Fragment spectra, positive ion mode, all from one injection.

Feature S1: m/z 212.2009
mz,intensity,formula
212.201,100,precursor
140.143,23,C9H18N+ (loss of C4H8O)
72.081,5,C4H10N+
154.159,4,C10H20N+ (loss of C3H6O)
86.096,3,C5H12N+
112.112,3,C7H14N+
100.112,2,C6H14N+
55.054,2,C4H7+
152.143,2,C10H18N+ (loss of C3H8O)
188.111,2,
-> Ion formula C13H26NO+; adduct and structure open. Retention 22.6 min. CE 21.

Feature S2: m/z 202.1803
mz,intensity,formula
184.170,100,C11H22NO+ (loss of H2O)
202.180,52,precursor
170.154,36,C10H20NO+ (loss of CH4O)
200.064,15,
78.029,8,
62.974,7,
107.911,7,
-> Ion C11H24NO2+, likely [M+H]+ of C11H23NO2; structure open. Retention 22.6 min. CE 21.
Candidates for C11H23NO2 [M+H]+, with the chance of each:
  11% 11-aminoundecanoicacid, NCCCCCCCCCCC(=O)O
  89% something else

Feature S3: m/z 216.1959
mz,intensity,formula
198.185,100,C12H24NO+ (loss of H2O)
216.196,99,precursor
184.170,86,C11H22NO+ (loss of CH4O)
126.127,14,C8H16N+ (loss of C4H10O2)
75.041,13,
84.882,12,
68.993,11,
-> Ion C12H26NO2+, likely [M+H]+ of C12H25NO2; structure open. Retention 22.6 min. CE 21.

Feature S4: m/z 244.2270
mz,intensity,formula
212.201,100,C13H26NO+ (loss of CH4O)
244.227,98,precursor
226.217,45,C14H28NO+ (loss of H2O)
149.966,26,
105.025,23,
196.170,22,C12H22NO+ (loss of C2H8O)
71.016,20,
-> Ion formula C14H30NO2+; adduct and structure open. Retention 22.7 min. CE 21.

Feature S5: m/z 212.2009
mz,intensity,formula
212.201,100,precursor
140.143,18,C9H18N+ (loss of C4H8O)
154.159,5,C10H20N+ (loss of C3H6O)
72.081,4,C4H10N+
100.112,3,C6H14N+
86.096,3,C5H12N+
112.112,3,C7H14N+
70.065,2,C4H8N+
152.143,2,C10H18N+ (loss of C3H8O)
151.868,2,
-> Ion formula C13H26NO+; adduct and structure open. Retention 22.7 min. CE 21.

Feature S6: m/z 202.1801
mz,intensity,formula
184.170,100,C11H22NO+ (loss of H2O)
202.180,81,precursor
170.154,48,C10H20NO+ (loss of CH4O)
200.063,18,
95.000,10,
133.921,10,
-> Ion C11H24NO2+, likely [M+H]+ of C11H23NO2; structure open. Retention 22.8 min. CE 21.

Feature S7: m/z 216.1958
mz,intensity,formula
216.196,100,precursor
198.185,74,C12H24NO+ (loss of H2O)
184.170,68,C11H22NO+ (loss of CH4O)
126.128,13,C8H16N+ (loss of C4H10O2)
86.936,13,
94.045,13,
95.959,12,
-> Ion C12H26NO2+, likely [M+H]+ of C12H25NO2; structure open. Retention 22.8 min. CE 21.

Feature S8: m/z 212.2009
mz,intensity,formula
212.201,100,precursor
140.143,20,C9H18N+ (loss of C4H8O)
154.159,6,C10H20N+ (loss of C3H6O)
152.144,5,C10H18N+ (loss of C3H8O)
72.081,5,C4H10N+
86.096,4,C5H12N+
100.112,3,C6H14N+
154.117,2,
74.104,2,
-> Ion formula C13H26NO+; adduct and structure open. Retention 22.9 min. CE 21.

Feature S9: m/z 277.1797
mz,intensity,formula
277.180,100,precursor
235.169,10,C15H23O2+ (loss of C2H2O)
221.118,8,C13H17O3+ (loss of C4H8)
160.032,6,
200.062,5,
-> Ion formula C17H25O3+; adduct and structure open. Retention 22.9 min. CE 21.

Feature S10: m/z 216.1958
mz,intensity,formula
198.185,100,C12H24NO+ (loss of H2O)
216.196,75,precursor
184.170,70,C11H22NO+ (loss of CH4O)
126.128,19,C8H16N+ (loss of C4H10O2)
184.180,18,
194.987,18,
172.197,17,
-> Ion C12H26NO2+, likely [M+H]+ of C12H25NO2; structure open. Retention 22.9 min. CE 21.

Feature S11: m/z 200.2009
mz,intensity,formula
200.201,100,precursor
140.143,30,C9H18N+ (loss of C3H8O)
74.096,2,C4H12N+
-> Ion formula C12H26NO+; adduct and structure open. Retention 23.0 min. CE 21.

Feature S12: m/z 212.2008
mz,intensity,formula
212.201,100,precursor
140.143,22,C9H18N+ (loss of C4H8O)
154.159,3,C10H20N+ (loss of C3H6O)
84.096,3,
100.112,3,C6H14N+
112.112,3,C7H14N+
118.130,3,
130.022,3,
72.081,3,C4H10N+
-> Tentative composition C13H26NO+. Retention 23.0 min. CE 21.

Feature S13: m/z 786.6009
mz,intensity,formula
184.074,100,C5H15NO4P+
786.597,90,precursor
470.660,84,
203.204,80,
131.930,79,
487.684,77,
398.436,74,C26H56NO+
104.900,74,
288.892,73,
114.149,73,
-> Level 3: PC 36:2 | C44H84NO8P | [M+H]+. Retention 23.1 min. CE 21.

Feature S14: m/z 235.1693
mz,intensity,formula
235.169,100,precursor
179.106,3,C11H15O2+ (loss of C4H8)
57.070,1,C4H9+
116.010,1,
76.896,1,
217.194,1,
-> Ion formula C15H23O2+; adduct and structure open. Retention 23.1 min. CE 21.
Candidates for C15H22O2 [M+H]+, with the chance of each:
  14% 3,5-Di-tert-butylsalicylaldehyde, CC(C)(C)c1cc(C=O)c(O)c(C(C)(C)C)c1
  4% 3,5-Ditert-butyl-4-hydroxybenzaldehyde, CC(C)(C)c1cc(C=O)cc(C(C)(C)C)c1O
  82% something else

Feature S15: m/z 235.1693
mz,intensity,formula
235.169,100,precursor
179.107,3,C11H15O2+ (loss of C4H8)
54.001,1,
197.208,1,
-> Ion formula C15H23O2+; adduct and structure open. Retention 23.3 min. CE 21.

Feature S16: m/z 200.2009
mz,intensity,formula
200.201,100,precursor
140.143,27,C9H18N+ (loss of C3H8O)
74.096,3,C4H12N+
79.991,2,
51.017,2,
137.175,2,
170.124,2,
-> Ion formula C12H26NO+; adduct and structure open. Retention 23.3 min. CE 21.

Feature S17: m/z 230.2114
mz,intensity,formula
230.212,100,precursor
198.185,67,C12H24NO+ (loss of CH4O)
212.201,65,C13H26NO+ (loss of H2O)
225.809,31,
167.004,29,
94.974,25,
-> Ion formula C13H28NO2+; adduct and structure open. Retention 23.3 min. CE 21.

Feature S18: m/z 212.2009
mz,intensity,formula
212.201,100,precursor
140.143,19,C9H18N+ (loss of C4H8O)
154.159,7,C10H20N+ (loss of C3H6O)
135.884,4,
72.081,4,C4H10N+
146.160,4,
61.013,3,
-> Ion formula C13H26NO+; adduct and structure open. Retention 23.3 min. CE 21.

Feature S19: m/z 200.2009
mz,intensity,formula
200.201,100,precursor
140.143,29,C9H18N+ (loss of C3H8O)
145.956,2,
74.096,2,C4H12N+
93.967,2,
-> Ion formula C12H26NO+; adduct and structure open. Retention 23.4 min. CE 21.

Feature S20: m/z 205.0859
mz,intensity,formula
149.023,100,C8H5O3+ (loss of C4H8)
90.977,38,
57.070,34,C4H9+
69.023,31,
179.040,31,
133.936,30,
-> Ion formula C12H13O3+; adduct and structure open. Retention 23.4 min. CE 21.
Candidates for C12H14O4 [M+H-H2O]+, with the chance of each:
  30% Diethyl phthalate, CCOC(=O)c1ccccc1C(=O)OCC
  10% Monobutyl phthalate, CCCCOC(=O)c1ccccc1C(=O)O
  60% something else

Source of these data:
Sample origin: Homo sapiens; human cytomegalovirus
Acquired on: Thermo Orbitrap Exploris 240
Preparation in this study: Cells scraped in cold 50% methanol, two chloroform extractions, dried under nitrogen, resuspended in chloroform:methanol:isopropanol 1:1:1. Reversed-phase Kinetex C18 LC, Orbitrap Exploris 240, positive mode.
Method: positive mode, reversed phase C18
Treatment: HCMV infection with vehicle (water)
Time: 72 hours post infection
Material: cultured primary fibroblast cells
Strain: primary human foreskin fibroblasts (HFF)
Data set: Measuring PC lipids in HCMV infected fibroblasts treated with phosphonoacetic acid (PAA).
